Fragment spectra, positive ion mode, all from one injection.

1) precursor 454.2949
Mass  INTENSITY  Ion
155.010  5  C3H8O5P+
239.236  3
282.278  15  C18H36NO+
283.282  3
313.274  100  C19H37O3+
314.277  17
315.279  2
Call: Fragments are those of a lysophosphatidylethanolamine. Mass fits LPE 16:0, C21H44NO7P, as [M+H]+. RT 5.8 min.

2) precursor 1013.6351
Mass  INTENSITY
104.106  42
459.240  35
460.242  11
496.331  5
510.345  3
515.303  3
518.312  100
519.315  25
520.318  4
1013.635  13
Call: [2M+Na]+ of C27H45NO7. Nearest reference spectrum Ser-CA, C1CC(C(C)CCC(=O)NC(CO)C(=O)O)C2(C)C(O)CC3C(C(O)CC4CC(O)CCC43C)C12; the fit is partial, so an isomer is as likely. Alternative with the same formula: Ser-aMCA (CC(CCC(=O)NC(CO)C(=O)O)C1CCC2C3C(O)C(O)C4CC(O)CCC4(C)C3CCC12C). (Lipids and lipid-like molecules / Steroids and steroid derivatives). RT 5.9 min.

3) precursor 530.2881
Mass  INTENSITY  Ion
103.040  39  C4H7O3+
105.070  27  C8H9+
119.086  30  C9H11+
133.100  26  C10H13+
147.116  18  C11H15+
157.049  56  C7H9O4+
203.179  41  C15H23+
330.278  24  C22H36NO+
389.268  100  C24H37O4+
390.270  26
Call: Likely formula C26H44NO8P ([M+H]+, ion C26H45NO8P+). Likely class: Glycerophospholipids. Confidence 0.97. RT 6.0 min.
Possible structures for C26H44NO8P [M+H]+ (probability): CCCCCC=CCC=CCC=CCC=CCCCC(=O)OCC(COP(=O)(O)OCCN)OC=O (in silico): 7%; CCCCCC=CCC=CCC=CCC=CCCCC(=O)OC(COC=O)COP(=O)(O)OCCN (in silico): 6%; none of these: 87%

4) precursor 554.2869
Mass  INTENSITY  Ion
105.070  13  C8H9+
117.069  9  C9H9+
119.086  7  C9H11+
131.084  16  C10H11+
133.100  8  C10H13+
145.101  9  C11H13+
147.117  8  C11H15+
354.278  8
413.268  100  C26H37O4+
414.270  27
Call: Formula C28H44NO8P ([M+H]+), rings plus double bonds: 8. No structure assigned. RT 6.0 min.

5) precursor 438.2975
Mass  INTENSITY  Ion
155.010  8  C3H8O5P+
266.284  100  C18H36N+
267.286  18
284.294  21  C18H38NO+
285.297  6
364.260  7  C18H39NO4P+ (loss of C3H6O2)
365.265  2
420.287  8  C21H43NO5P+ (loss of H2O)
438.296  9  C21H45NO6P+ (precursor)
Call: LPE O-16:1, C21H44NO6P, [M+H]+ (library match). Double-bond position and branching are not determined. Class: ether lysophosphatidylethanolamine. RT 6.1 min.

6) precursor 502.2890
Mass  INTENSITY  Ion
120.966  7
195.002  17  C3H9NaO6P+
339.287  35
379.281  7  C21H40NaO4+
441.237  16  C21H39NaO6P+ (loss of C2H7NO)
459.247  100  C21H41NaO7P+ (loss of C2H5N)
460.249  22
475.211  25
476.214  12
502.289  12  C23H46NNaO7P+ (precursor)
Call: Tentative: LPE 18:1 (C23H46NO7P, [M+Na]+). Double-bond position and branching are not determined. (lysophosphatidylethanolamine). RT 6.1 min.

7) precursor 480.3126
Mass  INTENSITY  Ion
98.985  3  H4O4P+
121.101  3  C9H13+
135.117  3  C10H15+
155.010  5  C3H8O5P+
265.252  4  C18H33O+
308.295  20  C20H38NO+
309.297  4
339.290  100  C21H39O3+
340.292  22
341.295  3
Call: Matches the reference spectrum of LPE 18:1: C23H46NO7P, ion [M+H]+. The chain is known only by its carbons and double bonds. Compound class: lysophosphatidylethanolamine. RT 6.1 min.

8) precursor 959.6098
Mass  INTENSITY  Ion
216.063  6  C5H15NO6P+
308.294  5  C20H38NO+
339.289  83
340.292  19
419.255  7
462.298  24
463.300  5
480.309  100
481.311  21
482.313  3
Call: Composition C46H93N2O14P2+; not identified further. Likely class: Glycerophospholipids. Confidence 0.97. RT 6.1 min.

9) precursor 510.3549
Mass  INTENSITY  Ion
98.984  13  H4O4P+
104.107  10  C5H14NO+
124.999  12  C2H6O4P+
184.073  100  C5H15NO4P+
185.076  10
265.255  20  C18H33O+
327.278  12
339.289  75  C21H39O3+
340.294  17
510.353  11  C25H53NO7P+ (precursor)
Call: lysophosphatidylcholine; LPC 17:0; C25H52NO7P; [M+H]+. Branching and the place of the chain on the backbone are not determined. RT 6.3 min.

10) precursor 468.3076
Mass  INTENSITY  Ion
97.102  11  C7H13+
155.009  15  C3H8O5P+
189.091  10  C12H13O2+
253.248  12
276.870  10
293.300  14
294.306  12
296.298  23  C19H38NO+
327.287  100  C20H39O3+
328.287  17
Call: Fragments are those of a lysophosphatidylethanolamine. Mass fits LPE 17:0, C22H46NO7P, as [M+H]+. The spectrum gives chain length, not branching or attachment site. RT 6.3 min.

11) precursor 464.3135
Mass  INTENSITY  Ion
98.985  3
155.011  7  C3H8O5P+
292.300  100  C20H38N+
293.302  20
294.305  2
310.310  26  C20H40NO+
311.312  7
390.275  9  C20H41NO4P+ (loss of C3H6O2)
446.301  7  C23H45NO5P+ (loss of H2O)
464.311  11  C23H47NO6P+ (precursor)
Call: C23H46NO6P, seen as [M+H]+: LPE O-18:2. Compound class: ether lysophosphatidylethanolamine. RT 6.4 min.

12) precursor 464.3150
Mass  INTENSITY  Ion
98.984  3
155.010  6  C3H8O5P+
292.300  100  C20H38N+
293.302  18
294.305  2
310.309  26  C20H40NO+
311.313  6
390.276  8  C20H41NO4P+ (loss of C3H6O2)
446.301  6  C23H45NO5P+ (loss of H2O)
464.313  10  C23H47NO6P+ (precursor)
Call: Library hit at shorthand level: LPE O-18:2 | C23H46NO6P | [M+H]+. Belongs to ether lysophosphatidylethanolamine. RT 6.4 min.

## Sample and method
Species: Homo sapiens
MS platform: maXis
Study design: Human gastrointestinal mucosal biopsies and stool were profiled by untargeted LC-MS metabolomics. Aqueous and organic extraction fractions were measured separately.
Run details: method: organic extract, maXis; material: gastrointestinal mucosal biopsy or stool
Project: Human dataset
Keywords: Human, Gastrointestinal tract
